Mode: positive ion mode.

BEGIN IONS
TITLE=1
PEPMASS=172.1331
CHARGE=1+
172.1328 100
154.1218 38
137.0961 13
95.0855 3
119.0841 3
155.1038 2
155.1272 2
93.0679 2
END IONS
[M+H]+ of gabapentin (C9H17NO2); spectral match. NCC1(CC(=O)O)CCCCC1. (Carboxylic acids and derivatives). It comes off at 81 s.

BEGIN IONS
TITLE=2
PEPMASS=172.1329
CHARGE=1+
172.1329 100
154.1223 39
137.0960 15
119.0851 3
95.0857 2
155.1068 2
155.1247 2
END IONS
Level 2: gabapentin | C9H17NO2 | [M+H]+ | NCC1(CC(=O)O)CCCCC1. Belongs to Carboxylic acids and derivatives. It comes off at 83 s.

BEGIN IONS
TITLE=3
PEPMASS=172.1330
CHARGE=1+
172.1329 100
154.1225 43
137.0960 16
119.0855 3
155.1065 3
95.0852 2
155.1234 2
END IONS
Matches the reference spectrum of gabapentin. Formula C9H17NO2, ion [M+H]+, structure C(C(=O)O)C1(CN)CCCCC1. (Organic acids and derivatives / Carboxylic acids and derivatives). It comes off at 84 s.

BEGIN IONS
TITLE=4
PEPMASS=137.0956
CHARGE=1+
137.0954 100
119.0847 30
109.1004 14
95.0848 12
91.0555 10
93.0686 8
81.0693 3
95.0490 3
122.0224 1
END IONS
Composition C9H13O+; not identified further. May be an in-source fragment. Estimated probability 1.00. It comes off at 85 s.

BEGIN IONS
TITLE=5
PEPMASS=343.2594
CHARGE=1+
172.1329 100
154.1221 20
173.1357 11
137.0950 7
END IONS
Composition C18H35N2O4+; not identified further. Class: Carboxylic acids and derivatives. Estimated probability 1.00. It comes off at 86 s.

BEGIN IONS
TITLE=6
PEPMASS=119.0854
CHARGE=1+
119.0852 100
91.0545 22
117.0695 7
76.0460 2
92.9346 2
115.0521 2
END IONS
Composition C9H11+; not identified further. Estimated probability 1.00. It comes off at 87 s.

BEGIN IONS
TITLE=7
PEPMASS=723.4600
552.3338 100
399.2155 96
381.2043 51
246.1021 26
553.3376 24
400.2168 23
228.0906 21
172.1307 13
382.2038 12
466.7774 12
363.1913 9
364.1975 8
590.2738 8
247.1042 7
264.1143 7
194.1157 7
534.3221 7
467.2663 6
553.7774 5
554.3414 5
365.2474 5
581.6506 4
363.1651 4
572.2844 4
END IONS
No confident match or formula. It comes off at 92 s.

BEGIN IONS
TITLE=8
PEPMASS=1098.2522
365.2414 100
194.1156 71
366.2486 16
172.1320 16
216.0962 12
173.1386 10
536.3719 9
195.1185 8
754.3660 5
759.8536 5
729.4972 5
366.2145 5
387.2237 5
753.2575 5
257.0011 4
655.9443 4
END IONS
Unassigned. It comes off at 95 s.

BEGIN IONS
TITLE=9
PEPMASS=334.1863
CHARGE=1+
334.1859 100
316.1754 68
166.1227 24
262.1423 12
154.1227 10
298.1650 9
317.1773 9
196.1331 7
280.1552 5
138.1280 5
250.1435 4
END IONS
C15H28NO7+; most likely C15H27NO7 as [M+H]+. No structure assigned. Estimated probability 0.92. It comes off at 112 s.

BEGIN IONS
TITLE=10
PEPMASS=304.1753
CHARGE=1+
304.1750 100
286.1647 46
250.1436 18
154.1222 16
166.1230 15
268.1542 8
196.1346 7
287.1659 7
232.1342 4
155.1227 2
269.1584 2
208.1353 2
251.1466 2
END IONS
C14H26NO6+; most likely C14H25NO6 as [M+H]+. No structure assigned. Estimated probability 0.99. It comes off at 118 s.
Candidates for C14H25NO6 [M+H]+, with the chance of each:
  O=C(O)CC1(CNCC2(O)OCC(O)C2O)CCCCC1 (in silico), p=0.14
  CC(C)CC1CC(=O)N(CC2(O)OCC(O)C(O)C2O)C1, p=0.03
  not listed, p=0.83

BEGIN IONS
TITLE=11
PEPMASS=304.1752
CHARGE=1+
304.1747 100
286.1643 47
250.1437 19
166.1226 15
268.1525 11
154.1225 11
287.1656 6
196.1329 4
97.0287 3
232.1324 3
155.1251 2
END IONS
C14H26NO6+; most likely C14H25NO6 as [M+H]+. No structure assigned. Estimated probability 1.00. It comes off at 119 s.
Candidates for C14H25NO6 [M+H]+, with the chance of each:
  O=C(O)CC1(CNCC2(O)OCC(O)C2O)CCCCC1 (in silico), p=0.14
  CC(C)CC1CC(=O)N(CC2(O)OCC(O)C(O)C2O)C1, p=0.03
  not listed, p=0.83

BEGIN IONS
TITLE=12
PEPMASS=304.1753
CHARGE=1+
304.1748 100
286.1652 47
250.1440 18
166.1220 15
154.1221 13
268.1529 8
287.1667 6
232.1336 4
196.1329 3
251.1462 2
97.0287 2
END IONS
C14H26NO6+; most likely C14H25NO6 as [M+H]+. No structure assigned. Estimated probability 1.00. It comes off at 120 s.
Candidates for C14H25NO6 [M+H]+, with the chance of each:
  O=C(O)CC1(CNCC2(O)OCC(O)C2O)CCCCC1 (in silico), p=0.14
  CC(C)CC1CC(=O)N(CC2(O)OCC(O)C(O)C2O)C1, p=0.03
  not listed, p=0.83

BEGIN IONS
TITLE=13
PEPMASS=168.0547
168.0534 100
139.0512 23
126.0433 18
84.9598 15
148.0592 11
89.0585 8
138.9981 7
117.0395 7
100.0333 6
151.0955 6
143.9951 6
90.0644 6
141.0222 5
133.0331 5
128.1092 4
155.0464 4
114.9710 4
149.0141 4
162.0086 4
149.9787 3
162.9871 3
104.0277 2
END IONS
Unassigned. It comes off at 130 s.

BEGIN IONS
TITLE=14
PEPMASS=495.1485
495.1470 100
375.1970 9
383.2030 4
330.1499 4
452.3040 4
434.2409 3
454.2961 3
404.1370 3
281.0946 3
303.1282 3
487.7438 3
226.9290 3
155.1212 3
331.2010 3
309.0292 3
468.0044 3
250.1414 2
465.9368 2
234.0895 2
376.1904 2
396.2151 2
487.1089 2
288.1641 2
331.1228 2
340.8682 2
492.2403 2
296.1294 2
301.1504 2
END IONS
Unassigned. It comes off at 136 s.

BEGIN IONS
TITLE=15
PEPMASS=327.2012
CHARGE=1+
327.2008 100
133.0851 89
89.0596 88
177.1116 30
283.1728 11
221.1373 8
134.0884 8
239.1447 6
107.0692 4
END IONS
[M+H]+ of C14H30O8: heptaethylene glycol, OCCOCCOCCOCCOCCOCCOCCO. Class: Organooxygen compounds. Estimated probability 0.96. It comes off at 138 s.
Candidates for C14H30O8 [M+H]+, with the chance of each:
  heptaethylene glycol, OCCOCCOCCOCCOCCOCCOCCO, p=0.96
  not listed, p=0.04

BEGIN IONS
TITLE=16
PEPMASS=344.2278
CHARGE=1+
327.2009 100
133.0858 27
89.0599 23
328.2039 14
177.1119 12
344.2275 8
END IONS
[M+NH4]+ of C14H30O8: heptaethylene glycol, OCCOCCOCCOCCOCCOCCOCCO. Class: Organooxygen compounds. Estimated probability 0.97. It comes off at 139 s.
Candidates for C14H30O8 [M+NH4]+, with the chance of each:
  heptaethylene glycol, OCCOCCOCCOCCOCCOCCOCCO, p=0.97
  not listed, p=0.03

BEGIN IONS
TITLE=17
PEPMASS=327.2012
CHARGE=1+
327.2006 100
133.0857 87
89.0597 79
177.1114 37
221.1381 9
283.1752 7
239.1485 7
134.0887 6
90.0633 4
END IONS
Composition C14H31O8+; not identified further. Class: Organooxygen compounds. Estimated probability 1.00. It comes off at 139 s.

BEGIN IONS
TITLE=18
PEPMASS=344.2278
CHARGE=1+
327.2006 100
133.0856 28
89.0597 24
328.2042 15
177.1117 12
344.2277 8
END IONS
[M+NH4]+ of C14H30O8: heptaethylene glycol, OCCOCCOCCOCCOCCOCCOCCO. Class: Organooxygen compounds. Estimated probability 0.97. It comes off at 140 s.
Candidates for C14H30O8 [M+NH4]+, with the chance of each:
  heptaethylene glycol, OCCOCCOCCOCCOCCOCCOCCO, p=0.97
  not listed, p=0.03

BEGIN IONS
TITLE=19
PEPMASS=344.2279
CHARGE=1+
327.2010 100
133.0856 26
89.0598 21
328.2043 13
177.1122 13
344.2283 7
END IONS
[M+NH4]+ of C14H30O8: heptaethylene glycol, OCCOCCOCCOCCOCCOCCOCCO. Class: Organooxygen compounds. Estimated probability 0.97. It comes off at 140 s.
Candidates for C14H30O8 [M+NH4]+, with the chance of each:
  heptaethylene glycol, OCCOCCOCCOCCOCCOCCOCCO, p=0.97
  not listed, p=0.03

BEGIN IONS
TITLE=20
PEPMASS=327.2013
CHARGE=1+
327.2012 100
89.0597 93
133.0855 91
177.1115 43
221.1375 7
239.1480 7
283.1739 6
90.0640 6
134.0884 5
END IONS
Composition C14H31O8+; not identified further. Class: Organooxygen compounds. Estimated probability 1.00. It comes off at 141 s.

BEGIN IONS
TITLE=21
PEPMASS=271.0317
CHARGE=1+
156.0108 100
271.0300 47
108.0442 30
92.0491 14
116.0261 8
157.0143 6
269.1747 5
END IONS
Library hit: sulfamethizole; C9H10N4O2S2; [M+H]+; Cc1nnc(NS(=O)(=O)c2ccc(N)cc2)s1. (Benzenoids / Benzene and substituted derivatives). It comes off at 147 s.

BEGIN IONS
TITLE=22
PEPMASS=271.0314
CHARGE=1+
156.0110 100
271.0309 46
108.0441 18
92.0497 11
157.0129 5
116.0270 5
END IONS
Neutral formula C9H10N4O2S2 ([M+H]+); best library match sulfamethizole, SMILES Cc1nnc(NS(=O)(=O)c2ccc(N)cc2)s1. Compound class: Benzenoids > Benzene and substituted derivatives. It comes off at 148 s.

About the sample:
Species: Homo sapiens
Instrument: maXis impact HD
Extract: 90% ethanol-water
Material: stool (fecal swab)
Method: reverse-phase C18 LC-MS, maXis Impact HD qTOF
Data set: American Gut Phase 1 - Metabolomics
Accession: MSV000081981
